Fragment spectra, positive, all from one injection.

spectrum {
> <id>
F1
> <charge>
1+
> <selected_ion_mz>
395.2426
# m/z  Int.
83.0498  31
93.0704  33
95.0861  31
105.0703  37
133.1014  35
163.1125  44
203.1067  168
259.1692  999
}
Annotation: Assigned ions: 259.1692 C17H23O2+, 203.1067 C13H15O2+, 163.1125 C11H15O+. The ion is C22H35O6+. Retention time: 567 s.

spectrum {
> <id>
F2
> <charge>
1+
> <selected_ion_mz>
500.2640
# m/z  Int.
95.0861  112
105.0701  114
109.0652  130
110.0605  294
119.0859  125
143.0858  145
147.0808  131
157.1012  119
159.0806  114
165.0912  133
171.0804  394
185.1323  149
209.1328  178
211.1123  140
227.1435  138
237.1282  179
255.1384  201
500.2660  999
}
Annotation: The ion is C28H38NO7+. Retention time: 565 s.

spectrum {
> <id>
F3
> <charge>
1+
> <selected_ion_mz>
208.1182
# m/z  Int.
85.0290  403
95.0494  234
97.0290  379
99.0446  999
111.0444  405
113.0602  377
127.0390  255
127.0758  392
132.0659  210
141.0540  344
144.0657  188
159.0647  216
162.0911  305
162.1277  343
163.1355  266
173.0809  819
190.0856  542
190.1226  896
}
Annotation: Fragments: 173.0809 C8H13O4+, 111.0444 C6H7O2+, 99.0446 C5H7O2+, 85.0290 C4H5O2+. The ion is C8H18NO5+. Retention time: 52 s.

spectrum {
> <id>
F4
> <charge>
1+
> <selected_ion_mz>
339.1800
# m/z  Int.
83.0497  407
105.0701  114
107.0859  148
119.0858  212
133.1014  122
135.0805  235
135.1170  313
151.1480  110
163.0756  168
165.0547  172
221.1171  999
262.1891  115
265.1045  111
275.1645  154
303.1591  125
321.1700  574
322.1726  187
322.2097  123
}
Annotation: Peaks explained: 321.1700 C18H25O5+, 221.1171 C13H17O3+, 135.1170 C10H15+, 135.0805 C9H11O+, 119.0858 C9H11+, 83.0497 C5H7O+. Likely formula C18H26O6 ([M+H]+, ion C18H27O6+). Retention time: 489 s.

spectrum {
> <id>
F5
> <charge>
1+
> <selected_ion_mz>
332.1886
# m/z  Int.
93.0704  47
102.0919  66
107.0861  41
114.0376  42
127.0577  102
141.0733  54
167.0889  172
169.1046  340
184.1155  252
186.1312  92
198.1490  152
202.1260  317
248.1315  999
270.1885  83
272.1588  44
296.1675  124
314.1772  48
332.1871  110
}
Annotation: Assigned ions: 248.1315 C11H22NO3S+, 202.1260 C10H20NOS+, 198.1490 C11H20NO2+, 184.1155 C10H18NS+, 169.1046 C10H17S+, 167.0889 C10H15S+. Likely formula C16H29NO4S ([M+H]+, ion C16H30NO4S+). Retention time: 412 s.

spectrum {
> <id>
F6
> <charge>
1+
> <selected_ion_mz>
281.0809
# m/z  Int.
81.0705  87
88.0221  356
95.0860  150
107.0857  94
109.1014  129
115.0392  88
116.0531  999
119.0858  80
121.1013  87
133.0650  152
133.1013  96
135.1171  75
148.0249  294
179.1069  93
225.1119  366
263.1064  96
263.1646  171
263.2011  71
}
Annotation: Assigned ions: 116.0531 C5H10NS+, 88.0221 C3H6NS+. Likely formula C10H20N2OS3 ([M+H]+, ion C10H21N2OS3+). Retention time: 590 s.
Ranked candidates for C10H20N2OS3 [M+H]+: S-(diethylcarbamothioylsulfanyl) N,N-diethylcarbamothioate, CCN(CC)C(=O)SSC(=S)N(CC)CC, p=0.27; other, p=0.73

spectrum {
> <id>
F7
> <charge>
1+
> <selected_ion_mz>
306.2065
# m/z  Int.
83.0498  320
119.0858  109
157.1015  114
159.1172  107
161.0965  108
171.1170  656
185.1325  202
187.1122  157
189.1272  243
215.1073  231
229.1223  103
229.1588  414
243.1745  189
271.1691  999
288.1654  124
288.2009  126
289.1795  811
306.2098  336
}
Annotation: Fragments: 271.1691 C18H23O2+, 171.1170 C13H15+. Likely formula C18H24O3 ([M+NH4]+, ion C18H28NO3+). Retention time: 566 s.

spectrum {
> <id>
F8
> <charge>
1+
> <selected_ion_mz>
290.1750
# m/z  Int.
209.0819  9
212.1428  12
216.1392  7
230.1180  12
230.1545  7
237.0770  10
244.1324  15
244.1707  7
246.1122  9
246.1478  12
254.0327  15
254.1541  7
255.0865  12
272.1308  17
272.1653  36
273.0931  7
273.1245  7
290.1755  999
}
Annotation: Fragments: 272.1653 C17H22NO2+, 246.1122 C14H16NO3+, 230.1180 C14H16NO2+. The ion is C17H24NO3+. Retention time: 41 s.

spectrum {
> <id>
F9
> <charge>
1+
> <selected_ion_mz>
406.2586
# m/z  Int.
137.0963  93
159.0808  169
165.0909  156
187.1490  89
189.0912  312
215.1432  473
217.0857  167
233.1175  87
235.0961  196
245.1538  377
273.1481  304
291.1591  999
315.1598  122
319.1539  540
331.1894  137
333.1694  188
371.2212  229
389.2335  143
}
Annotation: Assigned ions: 319.1539 C18H23O5+, 291.1591 C17H23O4+, 245.1538 C16H21O2+, 235.0961 C13H15O4+, 215.1432 C15H19O+, 189.0912 C12H13O2+. Likely formula C23H32O5 ([M+NH4]+, ion C23H36NO5+). Retention time: 644 s.

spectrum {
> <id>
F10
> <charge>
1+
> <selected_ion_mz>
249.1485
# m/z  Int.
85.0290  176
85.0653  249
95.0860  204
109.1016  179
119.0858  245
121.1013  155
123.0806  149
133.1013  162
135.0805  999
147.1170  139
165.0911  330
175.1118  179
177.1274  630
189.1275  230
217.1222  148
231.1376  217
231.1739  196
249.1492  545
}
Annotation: Main product ions: 177.1274 C12H17O+, 165.0911 C10H13O2+, 135.0805 C9H11O+, 119.0858 C9H11+. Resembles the [M+H-H2O]+ spectrum of Walleminone (C=C1CC(O)C(O)C(C)C(=O)CC2C1CC2(C)C, m/z 235.1693); the precursor differs by +O -H2. That gives C15H21O3+. The scaffold is a hypothesis. Retention time: 585 s.

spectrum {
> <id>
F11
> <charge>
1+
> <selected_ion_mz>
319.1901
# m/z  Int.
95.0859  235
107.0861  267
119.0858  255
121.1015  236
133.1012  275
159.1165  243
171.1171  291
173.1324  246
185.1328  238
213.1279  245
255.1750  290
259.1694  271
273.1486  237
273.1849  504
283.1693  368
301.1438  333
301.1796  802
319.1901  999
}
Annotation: Main product ions: 301.1796 C19H25O3+, 273.1849 C18H25O2+. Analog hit: 3,8,12,16-tetramethyl-7,18-dioxatricyclo[13.3.0.06,8]octadeca-2,11,15-trien-17-one | CC1=CCCC2(C)OC2CCC(C)=CC2OC(=O)C(C)=C2CC1 | [M+H]+ | delta +1.9793 | +O -CH2. That gives C19H26O4 ([M+H]+). The link is tentative. Retention time: 525 s.

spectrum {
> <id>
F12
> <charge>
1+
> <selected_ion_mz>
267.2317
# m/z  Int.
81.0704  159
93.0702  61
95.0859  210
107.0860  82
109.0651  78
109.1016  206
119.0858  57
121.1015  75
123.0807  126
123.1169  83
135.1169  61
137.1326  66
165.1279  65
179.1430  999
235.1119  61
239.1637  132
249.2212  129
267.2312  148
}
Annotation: Assigned ions: 249.2212 C17H29O+, 179.1430 C12H19O+, 123.0807 C8H11O+, 109.1016 C8H13+, 95.0859 C7H11+, 81.0704 C6H9+. Ion formula probably C17H31O2+. Retention time: 634 s.

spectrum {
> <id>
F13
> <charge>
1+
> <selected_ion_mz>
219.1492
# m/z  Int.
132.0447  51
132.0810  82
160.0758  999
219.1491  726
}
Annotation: Fragments: 160.0758 C10H10NO+, 132.0810 C9H10N+. Likely formula C13H18N2O ([M+H]+, ion C13H19N2O+). Retention time: 132 s.
Ranked candidates: Cinobufotenine, C[N+](C)(C)CCc1c[nH]c2ccc(O)cc12 as [M]+, p=0.18; N-despropyl ropinirole, CCCNCCc1cccc2c1CC(=O)N2 as [M+H]+, p=0.03; other, p=0.79

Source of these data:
Source given for the study: environmental samples
Instrument: Q Exactive
Preparation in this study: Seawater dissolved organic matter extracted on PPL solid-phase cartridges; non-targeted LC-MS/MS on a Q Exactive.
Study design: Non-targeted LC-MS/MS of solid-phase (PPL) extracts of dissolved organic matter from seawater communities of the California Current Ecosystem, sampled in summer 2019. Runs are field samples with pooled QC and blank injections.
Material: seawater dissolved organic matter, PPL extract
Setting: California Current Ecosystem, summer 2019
Extract: PPL solid-phase extraction
Project: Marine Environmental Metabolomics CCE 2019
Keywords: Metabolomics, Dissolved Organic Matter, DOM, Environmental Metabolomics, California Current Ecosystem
